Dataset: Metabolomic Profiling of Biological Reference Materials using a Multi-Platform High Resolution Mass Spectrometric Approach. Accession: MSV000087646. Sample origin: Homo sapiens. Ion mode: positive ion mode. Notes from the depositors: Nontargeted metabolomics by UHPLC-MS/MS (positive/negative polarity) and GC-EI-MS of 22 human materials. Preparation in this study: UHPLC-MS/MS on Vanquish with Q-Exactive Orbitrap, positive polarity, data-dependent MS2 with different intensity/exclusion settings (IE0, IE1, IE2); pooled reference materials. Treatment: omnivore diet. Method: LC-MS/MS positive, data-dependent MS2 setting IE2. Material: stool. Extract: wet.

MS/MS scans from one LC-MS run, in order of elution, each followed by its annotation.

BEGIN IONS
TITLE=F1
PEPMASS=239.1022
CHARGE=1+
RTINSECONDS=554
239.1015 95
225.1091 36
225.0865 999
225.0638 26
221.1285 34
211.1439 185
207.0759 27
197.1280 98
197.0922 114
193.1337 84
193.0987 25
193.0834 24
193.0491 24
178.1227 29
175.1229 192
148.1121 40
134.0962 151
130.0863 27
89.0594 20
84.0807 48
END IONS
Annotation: Likely formula C11H14N2O4 ([M+H]+, ion C11H15N2O4+). Estimated probability 0.93.
Assigned peaks: 84.0807 C5H10N+ | 134.0962 C9H12N+ | 148.1121 C10H14N+ loss of CHNO4 | 197.0922 C9H13N2O3+ loss of C2H2O | 225.0865 C10H13N2O4+ loss of CH2 | 239.1015 C11H15N2O4+ precursor

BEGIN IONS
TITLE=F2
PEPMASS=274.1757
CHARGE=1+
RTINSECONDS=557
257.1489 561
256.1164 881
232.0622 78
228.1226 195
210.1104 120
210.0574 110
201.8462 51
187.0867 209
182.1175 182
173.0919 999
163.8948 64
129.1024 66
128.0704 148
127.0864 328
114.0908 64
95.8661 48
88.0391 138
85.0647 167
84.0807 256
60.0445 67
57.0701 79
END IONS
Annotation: The ion is C12H24N3O4+. Estimated probability 0.99.
Assigned peaks: 57.0701 C4H9+ | 60.0445 C2H6NO+ | 84.0807 C5H10N+ | 85.0647 C5H9O+ | 88.0391 C3H6NO2+ | 114.0908 C6H12NO+ | 127.0864 C6H11N2O+ | 128.0704 C6H10NO2+ | 129.1024 C6H13N2O+ | 173.0919 C7H13N2O3+ | 182.1175 C10H16NO2+ loss of C2H8N2O2 | 228.1226 C11H18NO4+ loss of CH6N2 | 257.1489 C12H21N2O4+ loss of NH3

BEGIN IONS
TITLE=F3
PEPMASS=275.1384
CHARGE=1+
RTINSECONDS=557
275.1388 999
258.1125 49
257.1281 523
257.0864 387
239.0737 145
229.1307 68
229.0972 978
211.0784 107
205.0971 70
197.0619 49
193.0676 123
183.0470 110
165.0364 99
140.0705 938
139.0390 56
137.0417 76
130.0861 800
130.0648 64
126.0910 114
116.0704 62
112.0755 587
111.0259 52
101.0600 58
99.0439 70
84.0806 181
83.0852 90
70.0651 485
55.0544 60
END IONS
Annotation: Ion formula probably C15H19N2O3+. Estimated probability 0.63.
Assigned peaks: 55.0544 C4H7+ | 70.0651 C4H8N+ | 83.0852 C6H11+ | 84.0806 C5H10N+ | 99.0439 C5H7O2+ | 101.0600 C5H9O2+ | 112.0755 C6H10NO+ | 116.0704 C5H10NO2+ | 126.0910 C7H12NO+ | 130.0648 C9H8N+ | 130.0861 C6H12NO2+ | 139.0390 C7H7O3+ | 140.0705 C7H10NO2+ | 205.0971 C11H13N2O2+ loss of C4H6O | 229.0972 C13H13N2O2+ loss of C2H6O | 257.1281 C15H17N2O2+ loss of H2O | 258.1125 C15H16NO3+ loss of NH3 | 275.1388 C15H19N2O3+ precursor

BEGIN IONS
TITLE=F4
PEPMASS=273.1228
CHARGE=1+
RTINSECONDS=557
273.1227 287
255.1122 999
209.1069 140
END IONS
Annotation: Likely formula C15H16N2O3 ([M+H]+, ion C15H17N2O3+). Estimated probability 0.96.
Chance of each structure for C15H16N2O3 [M+H]+: 2-morpholin-4-yl-5-pyrrol-1-ylbenzoic acid, O=C(O)c1cc(-n2cccc2)ccc1N1CCOCC1 0.47 | something else 0.53
Assigned peaks: 209.1069 C14H13N2+ loss of CH2O2 + H2O | 255.1122 C15H15N2O2+ loss of H2O | 273.1227 C15H17N2O3+ precursor

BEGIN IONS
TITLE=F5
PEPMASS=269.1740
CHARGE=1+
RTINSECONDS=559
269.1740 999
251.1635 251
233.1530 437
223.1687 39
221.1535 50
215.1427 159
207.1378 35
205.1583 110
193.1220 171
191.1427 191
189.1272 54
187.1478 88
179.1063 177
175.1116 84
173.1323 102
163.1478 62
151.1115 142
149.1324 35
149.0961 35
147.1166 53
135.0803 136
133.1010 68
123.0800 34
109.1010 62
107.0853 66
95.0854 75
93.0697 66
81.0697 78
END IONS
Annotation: Likely formula C15H24O4 ([M+H]+, ion C15H25O4+). Estimated probability 0.88.
Chance of each structure for C15H24O4 [M+H]+: Deoxydihydro-artemisinin, CC1CCC2C(C)C(O)OC3OC4(C)CCC1C32O4 0.10 | CC1CCC2C(C)COC3OC4(C)CCC1C32OO4 0.03 | something else 0.87
Assigned peaks: 81.0697 C6H9+ | 93.0697 C7H9+ | 95.0854 C7H11+ | 107.0853 C8H11+ | 109.1010 C8H13+ | 123.0800 C8H11O+ | 133.1010 C10H13+ | 135.0803 C9H11O+ | 147.1166 C11H15+ | 149.0961 C10H13O+ | 149.1324 C11H17+ | 151.1115 C10H15O+ | 163.1478 C12H19+ | 173.1323 C13H17+ loss of C2H8O4 | 175.1116 C12H15O+ loss of C3H10O3 | 179.1063 C11H15O2+ loss of C4H10O2 | 187.1478 C14H19+ loss of CH6O4 | 189.1272 C13H17O+ loss of C2H8O3 | 191.1427 C13H19O+ loss of C2H6O3 | 193.1220 C12H17O2+ loss of C3H8O2 | 205.1583 C14H21O+ loss of CH2O2 + H2O | 207.1378 C13H19O2+ loss of C2H6O2 | 215.1427 C15H19O+ loss of 3 H2O | 221.1535 C14H21O2+ loss of CH4O2 | 223.1687 C14H23O2+ loss of CH2O2 | 233.1530 C15H21O2+ loss of 2 H2O | 251.1635 C15H23O3+ loss of H2O | 269.1740 C15H25O4+ precursor

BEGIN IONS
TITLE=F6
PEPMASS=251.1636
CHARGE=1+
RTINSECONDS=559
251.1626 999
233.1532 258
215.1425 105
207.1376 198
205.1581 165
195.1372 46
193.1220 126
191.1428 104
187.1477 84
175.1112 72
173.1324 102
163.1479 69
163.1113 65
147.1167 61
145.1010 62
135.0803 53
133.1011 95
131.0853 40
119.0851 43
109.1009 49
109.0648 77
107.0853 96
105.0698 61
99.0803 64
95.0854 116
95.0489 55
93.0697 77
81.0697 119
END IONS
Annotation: The ion is C15H23O3+. Estimated probability 1.00.
Assigned peaks: 81.0697 C6H9+ | 93.0697 C7H9+ | 95.0489 C6H7O+ | 95.0854 C7H11+ | 99.0803 C6H11O+ | 105.0698 C8H9+ | 107.0853 C8H11+ | 109.0648 C7H9O+ | 109.1009 C8H13+ | 119.0851 C9H11+ | 131.0853 C10H11+ | 133.1011 C10H13+ | 135.0803 C9H11O+ | 145.1010 C11H13+ | 147.1167 C11H15+ | 163.1113 C11H15O+ loss of C4H8O2 | 163.1479 C12H19+ loss of C3H4O3 | 173.1324 C13H17+ loss of C2H6O3 | 175.1112 C12H15O+ loss of C3H8O2 | 187.1477 C14H19+ loss of CH2O2 + H2O | 191.1428 C13H19O+ loss of C2H4O2 | 193.1220 C12H17O2+ loss of C3H6O | 195.1372 C12H19O2+ loss of C3H4O | 205.1581 C14H21O+ loss of CH2O2 | 207.1376 C13H19O2+ loss of C2H4O | 215.1425 C15H19O+ loss of 2 H2O | 233.1532 C15H21O2+ loss of H2O | 251.1626 C15H23O3+ precursor

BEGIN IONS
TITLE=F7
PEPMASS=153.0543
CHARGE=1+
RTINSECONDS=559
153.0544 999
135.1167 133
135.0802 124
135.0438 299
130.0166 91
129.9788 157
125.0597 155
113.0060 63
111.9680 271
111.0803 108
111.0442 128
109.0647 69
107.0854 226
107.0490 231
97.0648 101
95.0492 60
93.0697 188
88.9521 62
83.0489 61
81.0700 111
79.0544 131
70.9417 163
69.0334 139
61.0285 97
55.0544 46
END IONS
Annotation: The ion is C8H9O3+. Estimated probability 1.00.
Assigned peaks: 55.0544 C4H7+ loss of C4H2O3 | 61.0285 C2H5O2+ loss of C6H4O | 69.0334 C4H5O+ loss of C4H4O2 | 79.0544 C6H7+ loss of C2H2O3 | 81.0700 C6H9+ loss of C2O3 | 83.0489 C5H7O+ loss of C3H2O2 | 95.0492 C6H7O+ loss of C2H2O2 | 97.0648 C6H9O+ loss of C2O2 | 107.0490 C7H7O+ loss of CH2O2 | 109.0647 C7H9O+ loss of CO2 | 111.0442 C6H7O2+ loss of C2H2O | 125.0597 C7H9O2+ loss of CO | 135.0438 C8H7O2+ loss of H2O | 153.0544 C8H9O3+ precursor

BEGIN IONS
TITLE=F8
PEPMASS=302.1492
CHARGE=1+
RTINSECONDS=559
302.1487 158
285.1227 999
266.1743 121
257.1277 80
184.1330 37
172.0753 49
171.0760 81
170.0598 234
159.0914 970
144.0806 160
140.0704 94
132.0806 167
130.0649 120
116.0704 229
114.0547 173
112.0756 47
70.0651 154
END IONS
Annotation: Level 3: C16H19N3O3 | [M+H]+ | trp-pro or isomer | NC(Cc1c[nH]c2ccccc12)C(=O)N1CCCC1C(=O)O.
Assigned peaks: 132.0806 C9H10N+ | 144.0806 C10H10N+ | 159.0914 C10H11N2+ | 170.0598 C11H8NO+ | 257.1277 C15H17N2O2+ loss of CH3NO | 285.1227 C16H17N2O3+ loss of NH3 | 302.1487 C16H20N3O3+ precursor

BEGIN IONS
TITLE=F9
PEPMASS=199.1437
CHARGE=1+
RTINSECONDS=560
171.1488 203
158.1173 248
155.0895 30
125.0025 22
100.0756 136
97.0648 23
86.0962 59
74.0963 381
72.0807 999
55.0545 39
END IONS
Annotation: The ion is C10H19N2O2+. Estimated probability 1.00.
Chance of each structure: 3,6-Diisopropylpiperazine-2,5-dione, CC(C)C1NC(=O)C(C(C)C)NC1=O as [M+H]+ 0.18 | 3-propan-2-yl-6-propylpiperazine-2,5-dione, CCCC1NC(=O)C(C(C)C)NC1=O as [M+H]+ 0.04 | Valylvaline, CC(C)C(N)C(=O)NC(C(=O)O)C(C)C as [M+H-H2O]+ 0.04 | something else 0.74
Assigned peaks: 72.0807 C4H10N+ | 74.0963 C4H12N+ | 86.0962 C5H12N+ | 100.0756 C5H10NO+ loss of C5H9NO | 158.1173 C8H16NO2+ loss of C2H3N | 171.1488 C9H19N2O+ loss of CO

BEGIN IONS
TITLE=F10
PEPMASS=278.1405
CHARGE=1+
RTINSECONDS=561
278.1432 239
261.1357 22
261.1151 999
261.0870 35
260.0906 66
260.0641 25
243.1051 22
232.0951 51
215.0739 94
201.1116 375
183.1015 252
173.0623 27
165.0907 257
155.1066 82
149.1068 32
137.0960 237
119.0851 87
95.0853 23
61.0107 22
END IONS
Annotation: Likely formula C12H20O4S ([M+NH4]+, ion C12H24NO4S+). Estimated probability 0.93.
Assigned peaks: 119.0851 C9H11+ | 137.0960 C9H13O+ | 155.1066 C9H15O2+ | 165.0907 C10H13O2+ | 183.1015 C10H15O3+ loss of C2H9NOS | 201.1116 C10H17O4+ loss of C2H7NS | 215.0739 C10H15O3S+ loss of C2H9NO | 261.1151 C12H21O4S+ loss of NH3 | 278.1432 C12H24NO4S+ precursor

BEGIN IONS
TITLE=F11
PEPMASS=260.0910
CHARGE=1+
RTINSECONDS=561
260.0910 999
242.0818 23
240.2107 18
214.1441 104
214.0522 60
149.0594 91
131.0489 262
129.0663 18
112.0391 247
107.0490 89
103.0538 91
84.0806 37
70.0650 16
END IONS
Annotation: The ion is C14H14NO4+. Estimated probability 0.98.
Assigned peaks: 70.0650 C4H8N+ | 103.0538 C8H7+ | 107.0490 C7H7O+ | 112.0391 C5H6NO2+ | 131.0489 C9H7O+ | 149.0594 C9H9O2+ | 242.0818 C14H12NO3+ loss of H2O | 260.0910 C14H14NO4+ precursor

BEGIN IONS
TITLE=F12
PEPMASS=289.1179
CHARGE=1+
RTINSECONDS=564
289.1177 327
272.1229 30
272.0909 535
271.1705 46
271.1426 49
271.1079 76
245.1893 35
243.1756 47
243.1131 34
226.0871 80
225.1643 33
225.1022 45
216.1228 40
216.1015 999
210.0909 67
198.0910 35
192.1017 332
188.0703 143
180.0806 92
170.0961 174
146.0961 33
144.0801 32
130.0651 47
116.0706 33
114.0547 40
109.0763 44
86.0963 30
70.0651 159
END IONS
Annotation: Likely formula C15H16N2O4 ([M+H]+, ion C15H17N2O4+). Estimated probability 0.96.
Chance of each structure for C15H16N2O4 [M+H]+: O=C(O)CCC1NC(C(=O)O)Cc2c1[nH]c1ccccc21 0.44 | O=C(O)CCC1(C(=O)O)NCCc2c1[nH]c1ccccc21 0.03 | something else 0.53
Assigned peaks: 70.0651 C4H8N+ | 109.0763 C6H9N2+ | 114.0547 C5H8NO2+ | 130.0651 C9H8N+ | 170.0961 C12H12N+ | 180.0806 C13H10N+ | 188.0703 C11H10NO2+ | 192.1017 C11H14NO2+ loss of C4H3NO2 | 210.0909 C14H12NO+ loss of CH5NO3 | 216.1015 C13H14NO2+ loss of C2H3NO2 | 225.1022 C14H13N2O+ loss of CH2O2 + H2O | 271.1079 C15H15N2O3+ loss of H2O | 272.0909 C15H14NO4+ loss of NH3 | 289.1177 C15H17N2O4+ precursor

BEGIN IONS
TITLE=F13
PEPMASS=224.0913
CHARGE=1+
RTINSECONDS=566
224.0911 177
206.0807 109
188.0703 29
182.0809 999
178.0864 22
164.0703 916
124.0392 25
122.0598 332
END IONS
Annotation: Likely formula C11H13NO4 ([M+H]+, ion C11H14NO4+). Estimated probability 0.98.
Chance of each structure for C11H13NO4 [M+H]+: 3-(3-acetamido-4-hydroxyphenyl)propanoic acid, CC(=O)Nc1cc(CCC(=O)O)ccc1O 0.26 | something else 0.74
Assigned peaks: 122.0598 C7H8NO+ | 164.0703 C9H10NO2+ loss of C2H4O2 | 182.0809 C9H12NO3+ loss of C2H2O | 206.0807 C11H12NO3+ loss of H2O | 224.0911 C11H14NO4+ precursor

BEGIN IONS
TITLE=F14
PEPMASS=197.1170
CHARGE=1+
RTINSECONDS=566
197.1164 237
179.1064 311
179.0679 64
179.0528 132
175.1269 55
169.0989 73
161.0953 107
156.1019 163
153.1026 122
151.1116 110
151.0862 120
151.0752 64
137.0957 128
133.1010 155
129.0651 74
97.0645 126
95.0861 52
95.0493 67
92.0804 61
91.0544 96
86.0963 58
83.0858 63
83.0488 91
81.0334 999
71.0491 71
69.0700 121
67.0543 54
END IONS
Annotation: The ion is C11H17O3+. Estimated probability 1.00.
Assigned peaks: 67.0543 C5H7+ | 69.0700 C5H9+ | 71.0491 C4H7O+ | 81.0334 C5H5O+ | 83.0488 C5H7O+ | 83.0858 C6H11+ | 91.0544 C7H7+ | 95.0493 C6H7O+ | 95.0861 C7H11+ | 97.0645 C6H9O+ | 133.1010 C10H13+ loss of CH2O2 + H2O | 137.0957 C9H13O+ loss of C2H4O2 | 151.0752 C9H11O2+ loss of C2H6O | 151.1116 C10H15O+ loss of CH2O2 | 161.0953 C11H13O+ loss of 2 H2O | 179.1064 C11H15O2+ loss of H2O | 197.1164 C11H17O3+ precursor

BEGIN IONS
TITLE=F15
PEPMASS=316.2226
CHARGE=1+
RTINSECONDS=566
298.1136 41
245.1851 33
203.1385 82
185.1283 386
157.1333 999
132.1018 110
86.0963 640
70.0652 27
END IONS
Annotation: Likely formula C15H29N3O4 ([M+H]+, ion C15H30N3O4+). Estimated probability 0.99.
Chance of each structure for C15H29N3O4 [M+H]+: Ala-Ile-Ile, CCC(C)C(NC(=O)C(NC(=O)C(C)N)C(C)CC)C(=O)O 0.08 | Ala-Ile-Leu, CCC(C)C(NC(=O)C(C)N)C(=O)NC(CC(C)C)C(=O)O 0.06 | Ala-Leu-Ile, CCC(C)C(NC(=O)C(CC(C)C)NC(=O)C(C)N)C(=O)O 0.05 | Ala-Leu-Leu, CC(C)CC(NC(=O)C(CC(C)C)NC(=O)C(C)N)C(=O)O 0.03 | something else 0.78
Assigned peaks: 86.0963 C5H12N+ | 132.1018 C6H14NO2+ | 157.1333 C8H17N2O+ | 185.1283 C9H17N2O2+ | 203.1385 C9H19N2O3+

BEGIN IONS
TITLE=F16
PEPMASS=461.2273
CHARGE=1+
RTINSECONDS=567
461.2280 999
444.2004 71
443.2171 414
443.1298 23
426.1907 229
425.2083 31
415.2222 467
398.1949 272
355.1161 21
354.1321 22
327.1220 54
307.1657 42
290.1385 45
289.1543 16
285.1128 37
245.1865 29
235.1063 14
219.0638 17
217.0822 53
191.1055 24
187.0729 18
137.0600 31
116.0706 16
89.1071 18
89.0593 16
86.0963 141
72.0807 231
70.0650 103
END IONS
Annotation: Likely formula C24H32N2O7 ([M+H]+, ion C24H33N2O7+). Estimated probability 0.88.
Assigned peaks: 70.0650 C4H8N+ | 72.0807 C4H10N+ | 86.0963 C5H12N+ | 137.0600 C8H9O2+ | 191.1055 C12H15O2+ | 217.0822 C8H13N2O5+ | 245.1865 C12H25N2O3+ | 290.1385 C16H20NO4+ | 307.1657 C16H23N2O4+ | 327.1220 C19H19O5+ | 398.1949 C23H28NO5+ loss of CH5NO2 | 415.2222 C23H31N2O5+ loss of CH2O2 | 426.1907 C24H28NO6+ loss of H2O + NH3 | 443.2171 C24H31N2O6+ loss of H2O | 444.2004 C24H30NO7+ loss of NH3 | 461.2280 C24H33N2O7+ precursor

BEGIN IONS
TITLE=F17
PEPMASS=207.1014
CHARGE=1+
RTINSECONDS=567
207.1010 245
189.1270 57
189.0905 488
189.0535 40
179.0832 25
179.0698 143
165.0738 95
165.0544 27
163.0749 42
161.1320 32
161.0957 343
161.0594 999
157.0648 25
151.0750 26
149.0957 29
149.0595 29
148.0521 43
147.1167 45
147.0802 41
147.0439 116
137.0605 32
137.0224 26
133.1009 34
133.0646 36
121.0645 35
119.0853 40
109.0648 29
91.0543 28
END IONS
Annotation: Likely formula C12H14O3 ([M+H]+, ion C12H15O3+). Estimated probability 0.92.
Chance of each structure for C12H14O3 [M+H]+: COc1cc(CCCO)cc2ccoc12 0.43 | something else 0.57
Assigned peaks: 119.0853 C9H11+ loss of C3H4O3 | 147.0439 C9H7O2+ loss of C3H8O | 147.0802 C10H11O+ loss of C2H4O2 | 161.0594 C10H9O2+ loss of C2H6O | 161.0957 C11H13O+ loss of CH2O2 | 163.0749 C10H11O2+ loss of C2H4O | 179.0698 C10H11O3+ loss of C2H4 | 189.0905 C12H13O2+ loss of H2O | 207.1010 C12H15O3+ precursor

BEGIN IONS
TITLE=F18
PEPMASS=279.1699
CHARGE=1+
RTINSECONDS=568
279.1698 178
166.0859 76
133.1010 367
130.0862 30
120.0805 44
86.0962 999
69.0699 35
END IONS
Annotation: Likely formula C15H22N2O3 ([M+H]+, ion C15H23N2O3+). Estimated probability 0.98.
Chance of each structure for C15H22N2O3 [M+H]+: H-Leu-Phe-OH, CC(C)CC(N)C(=O)NC(Cc1ccccc1)C(=O)O 0.18 | H-Ile-Phe, CCC(C)C(N)C(=O)NC(Cc1ccccc1)C(=O)O 0.13 | something else 0.69
Assigned peaks: 86.0962 C5H12N+ | 120.0805 C8H10N+ | 133.1010 C10H13+ | 166.0859 C9H12NO2+ | 279.1698 C15H23N2O3+ precursor

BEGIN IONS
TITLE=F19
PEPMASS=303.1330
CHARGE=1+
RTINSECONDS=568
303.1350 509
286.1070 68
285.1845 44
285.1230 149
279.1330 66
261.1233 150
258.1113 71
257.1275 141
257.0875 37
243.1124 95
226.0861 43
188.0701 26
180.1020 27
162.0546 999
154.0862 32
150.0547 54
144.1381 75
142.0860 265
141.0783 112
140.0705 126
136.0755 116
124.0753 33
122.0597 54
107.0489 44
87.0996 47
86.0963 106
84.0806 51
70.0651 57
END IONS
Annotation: The ion is C16H19N2O4+. Estimated probability 0.99.
Assigned peaks: 70.0651 C4H8N+ | 84.0806 C5H10N+ | 86.0963 C5H12N+ | 107.0489 C7H7O+ | 122.0597 C7H8NO+ | 136.0755 C8H10NO+ | 140.0705 C7H10NO2+ | 142.0860 C7H12NO2+ | 150.0547 C8H8NO2+ | 162.0546 C9H8NO2+ | 226.0861 C14H12NO2+ loss of C2H7NO2 | 243.1124 C14H15N2O2+ loss of C2H4O2 | 257.1275 C15H17N2O2+ loss of CH2O2 | 258.1113 C15H16NO3+ loss of CH3NO | 261.1233 C14H17N2O3+ loss of C2H2O | 285.1230 C16H17N2O3+ loss of H2O | 286.1070 C16H16NO4+ loss of NH3 | 303.1350 C16H19N2O4+ precursor

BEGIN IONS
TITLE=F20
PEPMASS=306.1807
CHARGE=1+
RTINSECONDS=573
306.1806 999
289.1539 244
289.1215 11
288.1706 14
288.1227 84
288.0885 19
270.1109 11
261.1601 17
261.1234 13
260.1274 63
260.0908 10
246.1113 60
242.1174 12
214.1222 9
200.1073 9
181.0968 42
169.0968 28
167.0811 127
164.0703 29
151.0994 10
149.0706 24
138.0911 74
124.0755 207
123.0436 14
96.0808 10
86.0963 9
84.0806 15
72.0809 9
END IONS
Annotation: The ion is C16H24N3O3+. Estimated probability 0.98.
Assigned peaks: 84.0806 C5H10N+ | 96.0808 C6H10N+ | 123.0436 C7H7O2+ | 124.0755 C7H10NO+ | 138.0911 C8H12NO+ | 149.0706 C8H9N2O+ | 164.0703 C9H10NO2+ | 167.0811 C8H11N2O2+ | 169.0968 C8H13N2O2+ | 181.0968 C9H13N2O2+ | 242.1174 C15H16NO2+ loss of CH8N2O | 246.1113 C14H16NO3+ loss of C2H8N2 | 260.1274 C15H18NO3+ loss of CH6N2 | 261.1234 C14H17N2O3+ loss of C2H7N | 261.1601 C15H21N2O2+ loss of CH3NO | 288.1706 C16H22N3O2+ loss of H2O | 289.1539 C16H21N2O3+ loss of NH3 | 306.1806 C16H24N3O3+ precursor

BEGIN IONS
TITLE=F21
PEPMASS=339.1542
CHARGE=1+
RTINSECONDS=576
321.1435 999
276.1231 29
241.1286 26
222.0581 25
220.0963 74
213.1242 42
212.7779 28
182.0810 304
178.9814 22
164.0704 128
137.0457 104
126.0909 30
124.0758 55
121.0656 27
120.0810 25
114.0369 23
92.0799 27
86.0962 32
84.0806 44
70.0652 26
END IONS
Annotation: The ion is C16H23N2O6+. Estimated probability 0.93.
Assigned peaks: 84.0806 C5H10N+ | 124.0758 C7H10NO+ | 164.0704 C9H10NO2+ | 182.0810 C9H12NO3+ | 220.0963 C12H14NO3+ | 321.1435 C16H21N2O5+ loss of H2O

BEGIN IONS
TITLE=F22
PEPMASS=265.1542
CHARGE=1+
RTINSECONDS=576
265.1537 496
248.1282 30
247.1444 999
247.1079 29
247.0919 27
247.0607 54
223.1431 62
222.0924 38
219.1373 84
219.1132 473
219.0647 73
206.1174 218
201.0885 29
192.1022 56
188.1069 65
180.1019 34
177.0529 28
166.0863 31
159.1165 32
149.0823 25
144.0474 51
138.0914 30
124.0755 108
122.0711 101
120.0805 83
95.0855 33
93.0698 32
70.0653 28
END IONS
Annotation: The ion is C14H21N2O3+. Estimated probability 0.96.
Assigned peaks: 120.0805 C8H10N+ | 124.0755 C7H10NO+ | 188.1069 C12H14NO+ loss of C2H7NO2 | 192.1022 C11H14NO2+ loss of C3H7NO | 206.1174 C12H16NO2+ loss of C2H5NO | 219.1132 C12H15N2O2+ loss of C2H6O | 223.1431 C12H19N2O2+ loss of C2H2O | 247.1444 C14H19N2O2+ loss of H2O | 265.1537 C14H21N2O3+ precursor
